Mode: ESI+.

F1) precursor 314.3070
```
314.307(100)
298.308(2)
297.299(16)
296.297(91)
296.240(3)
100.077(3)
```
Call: C19H40NO2+; most likely C19H39NO2 as [M+H]+. No structure assigned. Confidence 0.90. Retention time: 232 s.
Peaks:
296.297: C19H38NO+ loss of H2O
314.307: C19H40NO2+ (precursor)

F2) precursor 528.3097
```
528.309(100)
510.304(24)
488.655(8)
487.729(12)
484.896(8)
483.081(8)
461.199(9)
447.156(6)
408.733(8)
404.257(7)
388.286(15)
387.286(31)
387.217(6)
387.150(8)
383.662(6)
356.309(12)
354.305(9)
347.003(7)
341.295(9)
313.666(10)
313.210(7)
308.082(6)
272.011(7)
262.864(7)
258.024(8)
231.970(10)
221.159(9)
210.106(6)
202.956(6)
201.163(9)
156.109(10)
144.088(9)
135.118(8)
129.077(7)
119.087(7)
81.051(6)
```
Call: lysophosphatidylethanolamine; LPE 22:5; C27H46NO7P; [M+H]+. The chain is known only by its carbons and double bonds. Retention time: 238 s.
Peaks:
119.087: C9H11+
135.118: C10H15+
201.163: C15H21+
354.305: C21H40NO3+
388.286: C24H38NO3+
404.257: C20H39NO5P+
510.304: C27H45NO6P+ loss of H2O
528.309: C27H47NO7P+ (precursor)

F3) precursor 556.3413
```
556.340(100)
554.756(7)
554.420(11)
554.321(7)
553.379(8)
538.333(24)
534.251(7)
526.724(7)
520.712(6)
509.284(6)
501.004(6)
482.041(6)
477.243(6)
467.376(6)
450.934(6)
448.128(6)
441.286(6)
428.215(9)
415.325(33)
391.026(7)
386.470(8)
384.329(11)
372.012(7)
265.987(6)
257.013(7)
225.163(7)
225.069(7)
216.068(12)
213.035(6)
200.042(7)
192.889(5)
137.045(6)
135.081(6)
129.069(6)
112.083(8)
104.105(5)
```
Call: lysophosphatidylethanolamine; LPE 24:5; C29H50NO7P; [M+H]+. Retention time: 287 s.
Peaks:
129.069: C10H9+
135.081: C9H11O+
216.068: C12H10NO3+
384.329: C26H42NO+
415.325: C27H43O3+
538.333: C29H49NO6P+ loss of H2O
556.340: C29H51NO7P+ (precursor)

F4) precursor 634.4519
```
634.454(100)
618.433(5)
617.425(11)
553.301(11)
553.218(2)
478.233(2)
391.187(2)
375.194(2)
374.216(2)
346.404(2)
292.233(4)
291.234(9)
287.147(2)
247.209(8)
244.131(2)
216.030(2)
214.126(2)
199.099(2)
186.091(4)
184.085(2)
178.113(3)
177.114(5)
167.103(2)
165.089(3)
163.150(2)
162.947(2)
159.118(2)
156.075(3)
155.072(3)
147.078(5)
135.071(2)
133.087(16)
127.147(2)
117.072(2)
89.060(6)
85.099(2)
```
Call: Ion formula C33H64NO10+; adduct and structure open. Class: Phenol ethers. Confidence 0.95. Retention time: 296 s.
Peaks:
89.060: C4H9O2+
117.072: C9H9+
127.147: C9H19+
133.087: C6H13O3+
155.072: C8H11O3+
159.118: C12H15+
163.150: C12H19+
177.114: C8H17O4+
186.091: C12H12NO+
199.099: C10H15O4+
214.126: C14H16NO+
216.030: C11H6NO4+
247.209: C17H27O+
291.234: C19H31O2+
374.216: C18H32NO7+
617.425: C33H61O10+ loss of NH3
634.454: C33H64NO10+ (precursor)

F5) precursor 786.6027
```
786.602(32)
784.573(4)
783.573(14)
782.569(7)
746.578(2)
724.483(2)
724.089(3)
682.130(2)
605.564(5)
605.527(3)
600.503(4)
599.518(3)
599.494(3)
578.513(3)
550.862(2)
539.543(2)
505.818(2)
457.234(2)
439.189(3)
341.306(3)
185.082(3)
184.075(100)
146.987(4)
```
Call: Ion formula C44H85NO8P+; adduct and structure open. Class: Glycerophospholipids. Confidence 0.96. Retention time: 327 s.

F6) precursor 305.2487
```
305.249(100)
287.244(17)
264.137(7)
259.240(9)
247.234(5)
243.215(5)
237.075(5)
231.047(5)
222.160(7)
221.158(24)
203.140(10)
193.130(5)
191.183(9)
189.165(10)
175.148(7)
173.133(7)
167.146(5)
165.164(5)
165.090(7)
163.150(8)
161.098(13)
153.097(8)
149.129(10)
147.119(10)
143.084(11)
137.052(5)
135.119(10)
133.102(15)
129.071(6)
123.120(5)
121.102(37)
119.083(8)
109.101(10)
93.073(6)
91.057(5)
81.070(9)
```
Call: Ion formula C20H33O2+; adduct and structure open. Confidence 0.99. Retention time: 394 s.
Peaks:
81.070: C6H9+
109.101: C8H13+
121.102: C9H13+
129.071: C10H9+
133.102: C10H13+
135.119: C10H15+
143.084: C11H11+
147.119: C11H15+
161.098: C11H13O+
163.150: C12H19+
165.090: C10H13O2+
165.164: C12H21+
173.133: C13H17+
175.148: C13H19+
189.165: C14H21+
259.240: C19H31+ loss of CH2O2
305.249: C20H33O2+ (precursor)

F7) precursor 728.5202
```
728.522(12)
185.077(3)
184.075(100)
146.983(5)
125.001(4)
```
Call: Lipid PC 32:3 (C40H74NO8P, [M+H]+); chains and positions are not fixed. Confidence 0.97. Retention time: 415 s.
Peaks:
146.983: C4H4O4P+
728.522: C40H75NO8P+ (precursor)

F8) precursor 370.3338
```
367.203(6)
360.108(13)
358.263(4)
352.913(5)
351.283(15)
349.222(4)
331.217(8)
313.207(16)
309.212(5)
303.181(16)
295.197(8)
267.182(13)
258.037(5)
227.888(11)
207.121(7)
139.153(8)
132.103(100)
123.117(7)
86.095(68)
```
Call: Ion formula C22H44NO3+; adduct and structure open. Confidence 0.99. Retention time: 434 s.
Peaks:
86.095: C5H12N+
123.117: C9H15+
132.103: C6H14NO2+

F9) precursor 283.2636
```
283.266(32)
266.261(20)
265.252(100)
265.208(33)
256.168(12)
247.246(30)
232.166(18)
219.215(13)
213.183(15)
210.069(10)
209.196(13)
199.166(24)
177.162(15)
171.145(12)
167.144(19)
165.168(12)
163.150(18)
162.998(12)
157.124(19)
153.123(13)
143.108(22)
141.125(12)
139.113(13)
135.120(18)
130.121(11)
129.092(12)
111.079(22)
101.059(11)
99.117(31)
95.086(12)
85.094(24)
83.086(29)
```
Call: Ion formula C18H35O2+; adduct and structure open. Class: Fatty Acyls. Confidence 1.00. Retention time: 456 s.
Peaks:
83.086: C6H11+
95.086: C7H11+
99.117: C7H15+
101.059: C5H9O2+
129.092: C7H13O2+
139.113: C9H15O+
143.108: C8H15O2+
157.124: C9H17O2+
167.144: C11H19O+
247.246: C18H31+ loss of 2 H2O
265.252: C18H33O+ loss of H2O
283.266: C18H35O2+ (precursor)

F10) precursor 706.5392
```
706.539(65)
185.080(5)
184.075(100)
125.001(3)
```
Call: C38H77NO8P+; most likely C38H76NO8P as [M+H]+. No structure assigned. Class: Glycerophospholipids. Confidence 0.97. Retention time: 459 s.

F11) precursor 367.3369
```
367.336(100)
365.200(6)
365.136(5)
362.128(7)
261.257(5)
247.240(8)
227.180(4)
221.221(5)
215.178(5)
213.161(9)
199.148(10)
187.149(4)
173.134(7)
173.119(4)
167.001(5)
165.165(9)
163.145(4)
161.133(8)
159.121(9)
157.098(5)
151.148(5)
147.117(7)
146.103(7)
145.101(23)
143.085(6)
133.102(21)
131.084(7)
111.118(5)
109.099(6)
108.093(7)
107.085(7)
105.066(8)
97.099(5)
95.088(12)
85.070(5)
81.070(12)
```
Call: Ion formula C27H43+; adduct and structure open. Class: Steroids and steroid derivatives. Confidence 0.98. Retention time: 472 s.
Peaks:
81.070: C6H9+
107.085: C8H11+
111.118: C8H15+
133.102: C10H13+
143.085: C11H11+
145.101: C11H13+
147.117: C11H15+
151.148: C11H19+
161.133: C12H17+
165.165: C12H21+
173.134: C13H17+
187.149: C14H19+
199.148: C15H19+
215.178: C16H23+
227.180: C17H23+
247.240: C18H31+
261.257: C19H33+
367.336: C27H43+ (precursor)

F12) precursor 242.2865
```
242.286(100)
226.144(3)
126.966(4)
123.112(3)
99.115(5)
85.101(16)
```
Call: Ion formula C16H36N+; adduct and structure open. Class: Organonitrogen compounds. Confidence 0.92. Retention time: 489 s.
Peaks:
85.101: C6H13+
242.286: C16H36N+ (precursor)

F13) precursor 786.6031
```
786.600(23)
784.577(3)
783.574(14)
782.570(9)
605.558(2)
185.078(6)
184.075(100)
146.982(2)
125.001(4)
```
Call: Ion formula C44H85NO8P+; adduct and structure open. Class: Glycerophospholipids. Confidence 1.00. Retention time: 498 s.
Peaks:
125.001: C2H6O4P+
786.600: C44H85NO8P+ (precursor)

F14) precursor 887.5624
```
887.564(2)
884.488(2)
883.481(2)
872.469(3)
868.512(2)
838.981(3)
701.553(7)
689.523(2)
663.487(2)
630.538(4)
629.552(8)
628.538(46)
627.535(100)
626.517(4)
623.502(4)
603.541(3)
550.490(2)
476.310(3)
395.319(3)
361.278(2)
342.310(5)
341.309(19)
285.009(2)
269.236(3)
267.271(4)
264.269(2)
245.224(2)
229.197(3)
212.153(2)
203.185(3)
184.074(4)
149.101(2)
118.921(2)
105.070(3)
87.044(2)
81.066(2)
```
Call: C47H84O13P+; most likely C47H83O13P as [M+H]+. No structure assigned. Class: Glycerophospholipids. Confidence 0.95. Retention time: 504 s.
Peaks:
341.309: C21H41O3+
887.564: C47H84O13P+ (precursor)

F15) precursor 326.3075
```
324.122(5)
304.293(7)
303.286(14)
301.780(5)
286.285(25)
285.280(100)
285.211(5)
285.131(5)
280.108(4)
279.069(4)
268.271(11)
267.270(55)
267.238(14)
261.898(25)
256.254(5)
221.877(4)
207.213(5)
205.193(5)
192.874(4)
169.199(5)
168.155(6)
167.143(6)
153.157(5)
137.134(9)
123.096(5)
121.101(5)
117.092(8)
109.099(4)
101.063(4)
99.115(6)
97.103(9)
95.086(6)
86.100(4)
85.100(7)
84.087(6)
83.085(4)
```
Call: Ion formula C20H40NO2+; adduct and structure open. Confidence 0.97. Retention time: 514 s.
Peaks:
85.100: C6H13+
95.086: C7H11+
97.103: C7H13+
117.092: C6H13O2+
121.101: C9H13+
137.134: C10H17+
167.143: C11H19O+
207.213: C15H27+
267.270: C18H35O+ loss of C2H5NO
285.280: C18H37O2+ loss of C2H3N

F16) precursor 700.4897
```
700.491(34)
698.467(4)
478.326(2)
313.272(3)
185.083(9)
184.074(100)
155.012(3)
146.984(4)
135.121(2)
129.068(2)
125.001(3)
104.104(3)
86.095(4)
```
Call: C38H71NO8P+; most likely C38H70NO8P as [M+H]+. No structure assigned. Class: Glycerophospholipids. Confidence 0.95. Retention time: 532 s.
Peaks:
184.074: C5H15NO4P+
185.083: C9H13O4+
700.491: C38H71NO8P+ (precursor)

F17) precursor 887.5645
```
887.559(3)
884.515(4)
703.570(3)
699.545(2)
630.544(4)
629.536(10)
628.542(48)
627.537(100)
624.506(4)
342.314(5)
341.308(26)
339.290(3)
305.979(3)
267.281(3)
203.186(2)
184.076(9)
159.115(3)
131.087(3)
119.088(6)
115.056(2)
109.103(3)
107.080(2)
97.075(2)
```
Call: C47H84O13P+; most likely C47H83O13P as [M+H]+. No structure assigned. Class: Glycerophospholipids. Confidence 0.94. Retention time: 540 s.
Peaks:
341.308: C21H41O3+
627.537: C41H71O4+
887.559: C47H84O13P+ (precursor)

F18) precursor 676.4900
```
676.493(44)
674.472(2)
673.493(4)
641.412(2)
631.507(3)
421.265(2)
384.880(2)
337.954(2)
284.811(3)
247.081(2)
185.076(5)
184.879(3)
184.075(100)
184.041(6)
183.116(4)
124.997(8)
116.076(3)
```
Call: Level 3: PC 28:1 | C36H70NO8P | [M+H]+. Retention time: 543 s.
Peaks:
184.041: C11H6NO2+
676.493: C36H71NO8P+ (precursor)

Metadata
Organism or sample type: Mus musculus
MS platform: Bruker impact HD (Q-TOF)
Preparation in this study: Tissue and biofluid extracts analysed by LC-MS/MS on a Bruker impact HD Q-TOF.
Sample: material: fetal brain; time: embryonic day 17.5; treatment: poly(I:C) (maternal immune stimulation)
Data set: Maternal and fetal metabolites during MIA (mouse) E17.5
Tags: Microbiome, pregnancy, fetomaternal
MassIVE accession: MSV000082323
